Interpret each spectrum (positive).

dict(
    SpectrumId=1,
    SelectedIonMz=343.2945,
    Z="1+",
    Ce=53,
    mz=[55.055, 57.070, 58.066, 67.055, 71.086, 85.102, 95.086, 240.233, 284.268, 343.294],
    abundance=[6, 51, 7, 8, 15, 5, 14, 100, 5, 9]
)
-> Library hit: Lauramidopropyl betaine; C19H39N2O3; [M]+; CCCCCCCCCCCC(=O)NCCC[N+](C)(C)CC(=O)O. The spectrum does not place double bonds or branches. tR 8.0 min.
Peaks: 343.294: precursor | 240.233: C15H30NO+ | 95.086: C7H11+ | 85.102: C6H13+ | 71.086: C5H11+ | 67.055: C5H7+ | 57.070: C4H9+

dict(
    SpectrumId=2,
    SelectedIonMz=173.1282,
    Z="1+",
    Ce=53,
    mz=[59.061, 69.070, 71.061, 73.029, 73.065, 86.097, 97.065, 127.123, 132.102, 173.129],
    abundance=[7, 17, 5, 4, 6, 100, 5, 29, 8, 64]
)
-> Ion C8H17N2O2+, likely [M+H]+ of C8H16N2O2; structure open. tR 8.1 min.
Peaks: 173.129: precursor | 132.102: C6H14NO2+ (C2H3N lost) | 127.123: C7H15N2+ (CH2O2 lost) | 97.065: C6H9O+ (C2H8N2O lost) | 86.097: C5H12N+ (C3H5NO2 lost) | 73.065: C4H9O+ | 71.061: C3H7N2+ | 69.070: C5H9+ | 59.061: C2H7N2+
Chance of each structure for C8H16N2O2 [M+H]+: 0.13 CC(N)=NC(CC(C)C)C(=O)O (in silico) | 0.87 other

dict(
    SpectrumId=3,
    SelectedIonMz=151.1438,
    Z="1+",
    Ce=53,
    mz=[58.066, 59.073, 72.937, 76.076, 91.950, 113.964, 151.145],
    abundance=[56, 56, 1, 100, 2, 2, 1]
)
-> The ion is C6H19N2O2+. Likely class: Organonitrogen compounds. tR 8.4 min.
Peaks: 151.145: precursor | 76.076: C3H10NO+ (C3H9NO lost) | 58.066: C3H8N+ (C3H11NO2 lost)

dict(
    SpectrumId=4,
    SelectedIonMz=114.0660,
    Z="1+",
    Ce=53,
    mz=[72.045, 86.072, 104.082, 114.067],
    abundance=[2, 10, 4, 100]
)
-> The ion is C4H8N3O+. May be an in-source fragment. tR 8.6 min.
Peaks: 114.067: precursor | 86.072: C3H8N3+ (CO lost) | 72.045: C3H6NO+ (CH2N2 lost)

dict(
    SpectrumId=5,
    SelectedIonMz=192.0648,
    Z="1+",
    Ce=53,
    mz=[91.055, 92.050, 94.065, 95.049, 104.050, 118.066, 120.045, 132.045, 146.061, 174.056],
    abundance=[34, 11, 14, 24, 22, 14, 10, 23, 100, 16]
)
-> The ion is C10H10NO3+. tR 8.7 min.
Peaks: 174.056: C10H8NO2+ (H2O lost) | 146.061: C9H8NO+ (CH2O2 lost) | 132.045: C8H6NO+ (C2H4O2 lost) | 120.045: C7H6NO+ (C3H4O2 lost) | 118.066: C8H8N+ (C2H2O3 lost) | 104.050: C7H6N+ (C3H4O3 lost) | 95.049: C6H7O+ (C4H3NO2 lost) | 94.065: C6H8N+ (C4H2O3 lost) | 92.050: C6H6N+ | 91.055: C7H7+

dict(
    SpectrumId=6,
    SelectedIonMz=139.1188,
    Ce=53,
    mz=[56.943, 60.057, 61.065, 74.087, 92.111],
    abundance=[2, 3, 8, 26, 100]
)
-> Unassigned. tR 9.0 min.

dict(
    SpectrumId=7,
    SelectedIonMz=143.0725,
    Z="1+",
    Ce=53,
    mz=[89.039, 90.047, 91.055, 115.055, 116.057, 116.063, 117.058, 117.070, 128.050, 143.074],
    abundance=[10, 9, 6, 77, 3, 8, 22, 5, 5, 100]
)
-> Formula only (level 4): ion C5H8FN4+; adduct uncertain. tR 9.0 min.
Peaks: 143.074: precursor | 116.063: C4H7FN3+ (HCN lost)

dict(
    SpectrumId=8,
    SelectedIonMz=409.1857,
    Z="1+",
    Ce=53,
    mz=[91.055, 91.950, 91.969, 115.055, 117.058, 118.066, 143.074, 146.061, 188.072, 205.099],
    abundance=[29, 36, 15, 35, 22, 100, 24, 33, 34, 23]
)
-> The ion is C22H25N4O4+. tR 9.0 min.
Peaks: 188.072: C11H10NO2+ | 146.061: C9H8NO+ | 143.074: C10H9N+• | 118.066: C8H8N+ | 117.058: C8H7N+• | 115.055: C9H7+ | 91.055: C7H7+
Chance of each structure for C11H12N2O2 [2M+H]+: 0.30 Tryptophan, NC(Cc1c[nH]c2ccccc12)C(=O)O | 0.70 other

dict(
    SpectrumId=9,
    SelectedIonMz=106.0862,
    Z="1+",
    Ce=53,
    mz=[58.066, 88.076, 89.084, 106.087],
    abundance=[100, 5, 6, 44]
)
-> Ion C4H12NO2+, likely [M+H]+ of C4H11NO2; structure open. tR 9.0 min.
Peaks: 106.087: precursor | 88.076: C4H10NO+ (H2O lost) | 58.066: C3H8N+ (CH4O2 lost)
Chance of each structure for C4H11NO2 [M+H]+: 0.49 2-hydroxy-N,N-dimethylethanamine oxide, C[N+](C)([O-])CCO | 0.51 other

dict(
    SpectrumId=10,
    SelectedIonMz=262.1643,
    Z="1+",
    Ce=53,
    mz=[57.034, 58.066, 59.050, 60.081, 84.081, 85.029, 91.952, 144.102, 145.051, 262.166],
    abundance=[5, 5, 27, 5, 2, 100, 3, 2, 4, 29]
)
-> Fragments are those of a acylcarnitine. Mass fits CAR 5:0;O, C12H23NO5, as [M+H]+. tR 9.3 min.
Peaks: 262.166: precursor | 85.029: C4H5O2+ | 60.081: C3H10N+ | 59.050: C3H7O+ | 58.066: C3H8N+ | 57.034: C3H5O+

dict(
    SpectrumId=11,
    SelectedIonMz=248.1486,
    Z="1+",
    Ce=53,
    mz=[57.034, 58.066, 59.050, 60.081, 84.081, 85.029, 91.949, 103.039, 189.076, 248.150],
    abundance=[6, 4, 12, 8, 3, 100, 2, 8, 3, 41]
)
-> Lipid: CAR 4:0;O (C11H21NO5, [M+H]+). tR 9.5 min.
Peaks: 248.150: precursor | 103.039: C4H7O3+ | 85.029: C4H5O2+ | 60.081: C3H10N+ | 59.050: C3H7O+ | 58.066: C3H8N+ | 57.034: C3H5O+

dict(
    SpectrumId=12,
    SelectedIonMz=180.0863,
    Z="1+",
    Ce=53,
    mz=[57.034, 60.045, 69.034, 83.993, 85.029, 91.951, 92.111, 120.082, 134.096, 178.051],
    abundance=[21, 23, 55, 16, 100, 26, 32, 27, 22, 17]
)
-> The ion is C6H14NO5+. tR 9.5 min.
Peaks: 85.029: C4H5O2+ (C2H9NO3 lost) | 69.034: C4H5O+ | 60.045: C2H6NO+ | 57.034: C3H5O+

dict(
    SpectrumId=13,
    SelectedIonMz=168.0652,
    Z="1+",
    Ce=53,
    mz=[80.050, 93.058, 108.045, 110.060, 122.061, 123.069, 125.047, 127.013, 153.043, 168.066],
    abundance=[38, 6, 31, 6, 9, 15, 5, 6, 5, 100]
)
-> The ion is C8H10NO3+. tR 9.5 min.
Peaks: 168.066: precursor | 153.043: C7H7NO3+• | 125.047: C6H7NO2+• | 123.069: C7H9NO+• | 122.061: C7H8NO+ (CH2O2 lost) | 110.060: C6H8NO+ (C2H2O2 lost) | 108.045: C6H6NO+ (C2H4O2 lost) | 93.058: C6H7N+• | 80.050: C5H6N+ (C3H4O3 lost)

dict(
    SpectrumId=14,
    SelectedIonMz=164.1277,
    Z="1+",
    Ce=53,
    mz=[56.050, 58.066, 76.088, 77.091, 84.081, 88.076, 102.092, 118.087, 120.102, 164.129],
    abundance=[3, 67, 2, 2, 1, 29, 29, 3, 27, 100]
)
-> The ion is C7H18NO3+. tR 9.6 min.
Peaks: 164.129: precursor | 120.102: C5H14NO2+ (C2H4O lost) | 102.092: C5H12NO+ (C2H6O2 lost) | 88.076: C4H10NO+ (C3H8O2 lost) | 58.066: C3H8N+ | 56.050: C3H6N+

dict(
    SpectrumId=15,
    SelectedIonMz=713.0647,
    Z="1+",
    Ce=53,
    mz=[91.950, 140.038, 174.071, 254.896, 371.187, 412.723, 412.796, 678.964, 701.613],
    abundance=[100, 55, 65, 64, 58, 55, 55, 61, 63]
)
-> Not annotated. tR 9.7 min.

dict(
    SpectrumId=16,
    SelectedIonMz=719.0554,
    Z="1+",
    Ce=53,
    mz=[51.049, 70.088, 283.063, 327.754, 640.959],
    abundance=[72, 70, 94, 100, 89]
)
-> Not annotated. tR 9.8 min.

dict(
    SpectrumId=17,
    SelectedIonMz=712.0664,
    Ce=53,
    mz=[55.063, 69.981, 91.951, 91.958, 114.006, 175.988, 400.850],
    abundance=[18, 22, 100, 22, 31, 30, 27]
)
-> Not annotated. tR 9.9 min.

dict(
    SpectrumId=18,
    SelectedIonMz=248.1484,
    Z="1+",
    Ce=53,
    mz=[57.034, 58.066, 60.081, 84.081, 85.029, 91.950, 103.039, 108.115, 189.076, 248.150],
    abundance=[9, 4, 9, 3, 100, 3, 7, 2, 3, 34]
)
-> Fragments are those of a acylcarnitine. Mass fits CAR 4:0;O, C11H21NO5, as [M+H]+. The places of the oxygens and of any double bond are not determined. tR 9.9 min.
Peaks: 248.150: precursor | 103.039: C4H7O3+ | 85.029: C4H5O2+ | 60.081: C3H10N+ | 57.034: C3H5O+

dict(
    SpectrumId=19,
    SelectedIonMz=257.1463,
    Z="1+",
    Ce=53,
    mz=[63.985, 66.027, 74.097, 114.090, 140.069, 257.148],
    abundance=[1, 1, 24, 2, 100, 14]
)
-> The ion is C10H22N2NaO4+. Likely class: Carboxylic acids and derivatives. tR 10.2 min.
Peaks: 257.148: precursor | 140.069: C5H11NNaO2+ | 74.097: C4H12N+

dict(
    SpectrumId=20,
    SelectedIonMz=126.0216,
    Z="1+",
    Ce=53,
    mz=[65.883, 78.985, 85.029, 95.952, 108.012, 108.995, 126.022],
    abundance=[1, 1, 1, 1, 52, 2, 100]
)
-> The ion is C2H8NO3S+. Likely class: Organic sulfonic acids and derivatives. May be an in-source fragment. tR 11.1 min.
Peaks: 126.022: precursor | 108.995: C2H5O3S+ (NH3 lost) | 108.012: C2H6NO2S+ (H2O lost)

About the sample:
Source: Rattus norvegicus
Instrument: Thermo Q Exactive Orbitrap
Material: serum
Health: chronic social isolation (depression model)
Dose: 15 mg/kg/day
Treatment: fluoxetine
Time: 3 weeks treatment
Run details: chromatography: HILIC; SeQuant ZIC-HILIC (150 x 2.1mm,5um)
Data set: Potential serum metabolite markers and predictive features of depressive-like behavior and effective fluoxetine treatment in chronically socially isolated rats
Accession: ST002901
